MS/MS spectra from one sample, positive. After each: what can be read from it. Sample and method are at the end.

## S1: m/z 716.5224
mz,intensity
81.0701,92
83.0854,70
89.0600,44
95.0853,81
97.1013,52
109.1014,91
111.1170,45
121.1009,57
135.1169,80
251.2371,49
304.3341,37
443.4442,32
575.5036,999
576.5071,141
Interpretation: phosphatidylethanolamine; PE 34:2; C39H74NO8P; [M+H]+. Retention 748 s. Energy setting: 30.
Fragment ions: 81.0701 = C6H9+ | 83.0854 = C6H11+ | 95.0853 = C7H11+ | 97.1013 = C7H13+ | 109.1014 = C8H13+ | 111.1170 = C8H15+ | 121.1009 = C9H13+ | 135.1169 = C10H15+ | 251.2371 = C17H31O+ | 575.5036 = C37H67O4+

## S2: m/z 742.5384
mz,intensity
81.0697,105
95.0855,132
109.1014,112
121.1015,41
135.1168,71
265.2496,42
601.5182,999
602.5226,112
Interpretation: Fragments are those of a phosphatidylethanolamine. Mass fits PE 36:3, C41H76NO8P, as [M+H]+. Retention 748 s. Energy setting: 30.
Fragment ions: 81.0697 = C6H9+ | 95.0855 = C7H11+ | 109.1014 = C8H13+ | 121.1015 = C9H13+ | 135.1168 = C10H15+ | 601.5182 = C39H69O4+

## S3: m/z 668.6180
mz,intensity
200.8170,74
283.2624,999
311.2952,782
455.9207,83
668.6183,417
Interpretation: The ion is C41H82NO5+. (p = 0.93). Retention 748 s. Energy setting: 30.
Fragment ions: 283.2624 = C18H35O2+ | 668.6183 = C41H82NO5+ (precursor)

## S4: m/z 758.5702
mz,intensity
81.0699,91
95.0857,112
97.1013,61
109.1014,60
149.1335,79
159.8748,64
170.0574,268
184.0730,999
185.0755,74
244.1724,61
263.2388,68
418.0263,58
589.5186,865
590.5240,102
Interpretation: [M+H]+ of PC 34:2, C42H80NO8P (rule-based lipid annotation). Retention 748 s. Energy setting: 30.
Fragment ions: 81.0699 = C6H9+ | 95.0857 = C7H11+ | 97.1013 = C7H13+ | 109.1014 = C8H13+ | 170.0574 = C4H13NO4P+ | 184.0730 = C5H15NO4P+ | 589.5186 = C38H69O4+

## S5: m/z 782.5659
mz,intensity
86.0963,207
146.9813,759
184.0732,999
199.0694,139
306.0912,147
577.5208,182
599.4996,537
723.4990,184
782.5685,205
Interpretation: C42H82NO8P, [M+Na]+: PC 34:1 or an isomer (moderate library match). (phosphatidylcholine). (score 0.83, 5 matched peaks). Retention 749 s. Energy setting: 30.
Fragment ions: 86.0963 = C5H12N+ | 146.9813 = C2H5NaO4P+ | 599.4996 = C37H68NaO4+ | 782.5685 = C42H82NNaO8P+ (precursor)

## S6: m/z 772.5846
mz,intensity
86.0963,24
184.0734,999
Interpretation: Likely formula C43H82NO8P ([M+H]+, ion C43H83NO8P+). Likely class: Glycerophospholipids. (p = 0.99). Retention 749 s. Energy setting: 30.
Fragment ions: 184.0734 = C5H15NO4P+

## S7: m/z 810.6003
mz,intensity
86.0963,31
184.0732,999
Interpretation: Likely formula C46H84NO8P ([M+H]+, ion C46H85NO8P+). Likely class: Glycerophospholipids. (p = 1.00). Retention 750 s. Energy setting: 30.
Fragment ions: 184.0732 = C5H15NO4P+

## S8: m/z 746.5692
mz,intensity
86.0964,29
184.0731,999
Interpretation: Likely formula C41H80NO8P ([M+H]+, ion C41H81NO8P+). Likely class: Glycerophospholipids. (p = 0.97). Retention 750 s. Energy setting: 30.
Fragment ions: 184.0731 = C5H15NO4P+

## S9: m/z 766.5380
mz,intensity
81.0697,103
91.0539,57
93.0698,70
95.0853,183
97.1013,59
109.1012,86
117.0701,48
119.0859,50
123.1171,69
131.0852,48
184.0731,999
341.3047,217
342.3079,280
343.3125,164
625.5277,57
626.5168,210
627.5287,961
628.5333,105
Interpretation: [M+H]+ of PE 38:5, C43H76NO8P. (p = 0.95). Retention 750 s. Energy setting: 30.
Fragment ions: 81.0697 = C6H9+ | 91.0539 = C7H7+ | 93.0698 = C7H9+ | 95.0853 = C7H11+ | 97.1013 = C7H13+ | 109.1012 = C8H13+ | 117.0701 = C9H9+ | 119.0859 = C9H11+ | 123.1171 = C9H15+ | 131.0852 = C10H11+ | 184.0731 = C5H15NO4P+ | 341.3047 = C21H41O3+

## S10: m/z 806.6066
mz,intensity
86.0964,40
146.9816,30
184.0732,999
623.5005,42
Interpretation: Likely formula C47H84NO7P ([M+H]+, ion C47H85NO7P+). Likely class: Glycerophospholipids. (p = 0.98). Retention 751 s. Energy setting: 30.
Fragment ions: 86.0964 = C5H12N+ | 184.0732 = C5H15NO4P+

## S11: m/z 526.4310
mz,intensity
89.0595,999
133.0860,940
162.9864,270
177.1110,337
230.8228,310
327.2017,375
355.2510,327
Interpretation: Likely formula C27H56O8 ([M+NH4]+, ion C27H60NO8+). Likely class: Organooxygen compounds. (p = 0.95). Retention 752 s. Energy setting: 30.
Chance of each structure for C27H56O8 [M+NH4]+: CCCCCCCCCCCCCOCCOCCOCCOCCOCCOCCOCCO 0.19 | CCCCCCCCCCCC(C)OCCOCCOCCOCCOCCOCCOCCO (in silico) 0.10 | none of these 0.71

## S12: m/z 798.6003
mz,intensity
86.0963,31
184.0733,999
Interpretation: Ion formula probably C45H85NO8P+. Retention 753 s. Energy setting: 30.
Fragment ions: 184.0733 = C5H15NO4P+

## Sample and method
Acquired on: Thermo Orbitrap ID-X Tribrid
Study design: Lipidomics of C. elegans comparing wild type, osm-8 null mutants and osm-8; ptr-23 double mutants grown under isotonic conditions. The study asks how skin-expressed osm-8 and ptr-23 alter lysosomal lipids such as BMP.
Run type: pooled QC
Method: positive mode lipidomics, C18
This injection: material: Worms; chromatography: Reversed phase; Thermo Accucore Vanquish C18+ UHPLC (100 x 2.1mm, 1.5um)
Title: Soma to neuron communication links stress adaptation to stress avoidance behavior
